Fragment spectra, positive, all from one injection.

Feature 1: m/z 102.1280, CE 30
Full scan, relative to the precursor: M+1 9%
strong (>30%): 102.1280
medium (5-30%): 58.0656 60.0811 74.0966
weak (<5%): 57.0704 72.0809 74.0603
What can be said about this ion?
The ion is C6H16N+. Likely class: Organonitrogen compounds. RT = 6.8 min.
Annotated peaks: 57.0704: C4H9+ loss of C2H7N | 58.0656: C3H8N+ loss of C3H8 | 60.0811: C3H10N+ loss of C3H6 | 72.0809: C4H10N+ loss of C2H6 | 74.0966: C4H12N+ loss of C2H4 | 102.1280: C6H16N+ (precursor)

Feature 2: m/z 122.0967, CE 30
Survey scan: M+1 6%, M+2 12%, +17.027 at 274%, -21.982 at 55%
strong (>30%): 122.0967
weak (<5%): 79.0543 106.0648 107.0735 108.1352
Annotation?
Likely formula C8H11N ([M+H]+, ion C8H12N+). Likely class: Benzene and substituted derivatives. RT = 6.8 min.
Structure candidates for C8H11N [M+H]+, most likely first: 0.30 3,5-Xylidine, Cc1cc(C)cc(N)c1 | 0.11 N,N-Dimethylaniline, CN(C)c1ccccc1 | 0.09 2,4,6-Trimethylpyridine, Cc1cc(C)nc(C)c1 | 0.09 2,4-Dimethylaniline, Cc1ccc(N)c(C)c1 | 0.08 2,5-Xylidine, Cc1ccc(C)c(N)c1 | 0.33 not listed
Annotated peaks: 79.0543: C6H7+ loss of C2H5N | 106.0648: C7H8N+ loss of CH4 | 107.0735: C7H9N+• | 122.0967: C8H12N+ (precursor)

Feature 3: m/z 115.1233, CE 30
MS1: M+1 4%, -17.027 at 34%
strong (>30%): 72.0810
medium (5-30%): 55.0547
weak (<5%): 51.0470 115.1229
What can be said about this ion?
The ion is C6H15N2+. RT = 6.9 min.
Annotated peaks: 55.0547: C4H7+ loss of C2H8N2 | 72.0810: C4H10N+ loss of C2H5N | 115.1229: C6H15N2+ (precursor)

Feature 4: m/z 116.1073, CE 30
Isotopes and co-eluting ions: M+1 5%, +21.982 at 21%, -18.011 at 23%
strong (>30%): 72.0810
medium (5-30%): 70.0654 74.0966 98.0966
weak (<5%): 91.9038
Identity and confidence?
The ion is C6H14NO+. RT = 6.9 min.
Annotated peaks: 70.0654: C4H8N+ loss of C2H6O | 72.0810: C4H10N+ loss of C2H4O | 74.0966: C4H12N+ loss of C2H2O | 98.0966: C6H12N+ loss of H2O

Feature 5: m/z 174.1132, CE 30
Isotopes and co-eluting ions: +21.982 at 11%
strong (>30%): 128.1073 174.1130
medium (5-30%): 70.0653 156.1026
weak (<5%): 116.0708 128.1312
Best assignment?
Likely formula C8H15NO3 ([M+H]+, ion C8H16NO3+). Likely class: Carboxylic acids and derivatives. RT = 6.9 min.
Structure candidates for C8H15NO3 [M+H]+, most likely first: 0.26 1-(1-hydroxypropan-2-yl)pyrrolidine-2-carboxylic acid, CC(CO)N1CCCC1C(=O)O | 0.74 not listed
Annotated peaks: 70.0653: C4H8N+ | 128.1073: C7H14NO+ loss of CH2O2 | 156.1026: C8H14NO2+ loss of H2O | 174.1130: C8H16NO3+ (precursor)

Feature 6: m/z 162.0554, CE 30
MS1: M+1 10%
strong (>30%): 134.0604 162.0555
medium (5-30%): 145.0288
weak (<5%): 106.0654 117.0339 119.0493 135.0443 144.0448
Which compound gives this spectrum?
The ion is C9H8NO2+. Possibly formed in the source. RT = 6.9 min.
Annotated peaks: 106.0654: C7H8N+ loss of C2O2 | 117.0339: C8H5O+ loss of CH3NO | 134.0604: C8H8NO+ loss of CO | 144.0448: C9H6NO+ loss of H2O | 145.0288: C9H5O2+ loss of NH3 | 162.0555: C9H8NO2+ (precursor)

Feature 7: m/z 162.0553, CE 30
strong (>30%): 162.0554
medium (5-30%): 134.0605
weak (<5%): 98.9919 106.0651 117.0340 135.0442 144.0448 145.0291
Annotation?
The ion is C9H8NO2+. RT = 6.8 min.
Annotated peaks: 106.0651: C7H8N+ loss of C2O2 | 117.0340: C8H5O+ loss of CH3NO | 134.0605: C8H8NO+ loss of CO | 144.0448: C9H6NO+ loss of H2O | 145.0291: C9H5O2+ loss of NH3 | 162.0554: C9H8NO2+ (precursor)

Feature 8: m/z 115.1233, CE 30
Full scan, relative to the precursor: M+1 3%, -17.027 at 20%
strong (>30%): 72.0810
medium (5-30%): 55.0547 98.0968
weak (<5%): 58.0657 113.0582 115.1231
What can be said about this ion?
Likely formula C6H14N2 ([M+H]+, ion C6H15N2+). RT = 6.8 min.
Structure candidates for C6H14N2 [M+H]+, most likely first: 0.04 2,4,5-trimethylimidazolidine, CC1NC(C)C(C)N1 | 0.04 2-methyl-1,3-diazepane, CC1NCCCCN1 | 0.04 N'-ethenylbutane-1,4-diamine, C=CNCCCCN | 0.03 2-(aziridin-1-yl)-2-methylpropan-1-amine, CC(C)(CN)N1CC1 | 0.85 not listed
Annotated peaks: 55.0547: C4H7+ loss of C2H8N2 | 72.0810: C4H10N+ loss of C2H5N | 98.0968: C6H12N+ loss of NH3 | 115.1231: C6H15N2+ (precursor)

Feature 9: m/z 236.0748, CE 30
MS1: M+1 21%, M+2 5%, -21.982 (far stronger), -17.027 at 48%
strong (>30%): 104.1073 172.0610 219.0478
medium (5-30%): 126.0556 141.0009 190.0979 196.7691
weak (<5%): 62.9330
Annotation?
[M+NH4]+ of C12H10O2S: Diphenylsulfone, O=S(=O)(c1ccccc1)c1ccccc1. RT = 6.9 min.
Structure candidates for C12H10O2S [M+NH4]+, most likely first: 0.94 Diphenylsulfone, O=S(=O)(c1ccccc1)c1ccccc1 | 0.06 not listed
Annotated peaks: 141.0009: C6H5O2S+ from *S(=O)(=O)c1ccccc1 | 219.0478: C12H11O2S+ loss of NH3

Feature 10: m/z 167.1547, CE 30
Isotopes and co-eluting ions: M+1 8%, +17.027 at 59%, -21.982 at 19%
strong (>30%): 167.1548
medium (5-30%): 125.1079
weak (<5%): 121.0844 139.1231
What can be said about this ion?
The ion is C10H19N2+. RT = 6.9 min.
Annotated peaks: 125.1079: C7H13N2+ loss of C3H6 | 139.1231: C8H15N2+ loss of C2H4 | 167.1548: C10H19N2+ (precursor)

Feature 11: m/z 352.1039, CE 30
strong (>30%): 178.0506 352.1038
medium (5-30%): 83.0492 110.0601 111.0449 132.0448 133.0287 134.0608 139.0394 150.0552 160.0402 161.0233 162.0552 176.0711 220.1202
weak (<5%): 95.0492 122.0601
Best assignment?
Ion formula probably C16H18NO8+. RT = 6.9 min.
Annotated peaks: 83.0492: C5H7O+ | 110.0601: C6H8NO+ | 111.0449: C6H7O2+ | 132.0448: C8H6NO+ | 133.0287: C8H5O2+ | 134.0608: C8H8NO+ | 139.0394: C7H7O3+ | 150.0552: C8H8NO2+ | 160.0402: C9H6NO2+ | 161.0233: C9H5O3+ | 162.0552: C9H8NO2+ | 176.0711: C10H10NO2+ | 178.0506: C9H8NO3+ | 352.1038: C16H18NO8+ (precursor)

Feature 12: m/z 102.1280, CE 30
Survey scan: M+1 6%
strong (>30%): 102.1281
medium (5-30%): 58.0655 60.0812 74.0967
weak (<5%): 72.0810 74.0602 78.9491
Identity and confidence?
The ion is C6H16N+. Likely class: Organonitrogen compounds. RT = 6.9 min.
Annotated peaks: 58.0655: C3H8N+ loss of C3H8 | 60.0812: C3H10N+ loss of C3H6 | 72.0810: C4H10N+ loss of C2H6 | 74.0967: C4H12N+ loss of C2H4 | 102.1281: C6H16N+ (precursor)

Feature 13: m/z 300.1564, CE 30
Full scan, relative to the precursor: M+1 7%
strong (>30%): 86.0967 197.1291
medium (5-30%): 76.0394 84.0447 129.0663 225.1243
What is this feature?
The ion is C13H22N3O5+. RT = 6.9 min.
Annotated peaks: 76.0394: C2H6NO2+ | 84.0447: C4H6NO+ | 86.0967: C5H12N+ | 129.0663: C5H9N2O2+ | 197.1291: C10H17N2O2+ | 225.1243: C11H17N2O3+ loss of C2H5NO2

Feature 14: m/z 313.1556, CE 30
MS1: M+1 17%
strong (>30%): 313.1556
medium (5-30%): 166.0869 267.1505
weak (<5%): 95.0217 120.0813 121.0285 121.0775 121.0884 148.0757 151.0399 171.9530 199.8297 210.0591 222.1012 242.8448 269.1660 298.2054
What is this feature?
Likely formula C18H20N2O3 ([M+H]+, ion C18H21N2O3+). Likely class: Carboxylic acids and derivatives. RT = 6.9 min.
Annotated peaks: 120.0813: C8H10N+ | 121.0285: C7H5O2+ | 121.0884: C8H11N+• | 151.0399: C8H7O3+ | 166.0869: C9H12NO2+ | 267.1505: C17H19N2O+ loss of CH2O2 | 269.1660: C17H21N2O+ loss of CO2 | 313.1556: C18H21N2O3+ (precursor)

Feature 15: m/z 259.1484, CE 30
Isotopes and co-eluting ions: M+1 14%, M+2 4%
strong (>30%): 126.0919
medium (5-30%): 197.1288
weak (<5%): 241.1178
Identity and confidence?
The ion is C12H23N2O2S+. RT = 6.8 min.
Annotated peaks: 126.0919: C7H12NO+ | 197.1288: C10H17N2O2+ loss of C2H6S

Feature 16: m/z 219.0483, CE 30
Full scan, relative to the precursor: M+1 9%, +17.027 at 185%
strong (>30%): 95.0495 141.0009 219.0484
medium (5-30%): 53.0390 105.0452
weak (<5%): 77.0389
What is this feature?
The ion is C12H11O2S+. Likely class: Benzene and substituted derivatives. RT = 6.8 min.
Annotated peaks: 53.0390: C4H5+ | 95.0495: C6H7O+ | 141.0009: C6H5O2S+ loss of C6H6 | 219.0484: C12H11O2S+ (precursor)

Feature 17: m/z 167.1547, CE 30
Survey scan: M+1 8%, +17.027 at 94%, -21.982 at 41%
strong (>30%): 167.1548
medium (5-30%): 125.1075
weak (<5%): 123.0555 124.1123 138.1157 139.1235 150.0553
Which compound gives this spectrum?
The ion is C10H19N2+. RT = 6.8 min.
Annotated peaks: 124.1123: C8H14N+ loss of C2H5N | 125.1075: C7H13N2+ loss of C3H6 | 139.1235: C8H15N2+ loss of C2H4 | 167.1548: C10H19N2+ (precursor)

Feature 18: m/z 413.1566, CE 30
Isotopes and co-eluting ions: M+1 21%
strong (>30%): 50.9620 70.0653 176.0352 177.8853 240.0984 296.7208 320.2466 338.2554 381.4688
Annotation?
No annotation. RT = 6.9 min

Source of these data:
Organism or sample type: Homo sapiens
Mass spectrometer: Thermo Q Exactive Plus Orbitrap
Run details: method: HILIC, positive mode; material: jejunum lumen supernatant; time: time point 14; factor: Time point 14
Data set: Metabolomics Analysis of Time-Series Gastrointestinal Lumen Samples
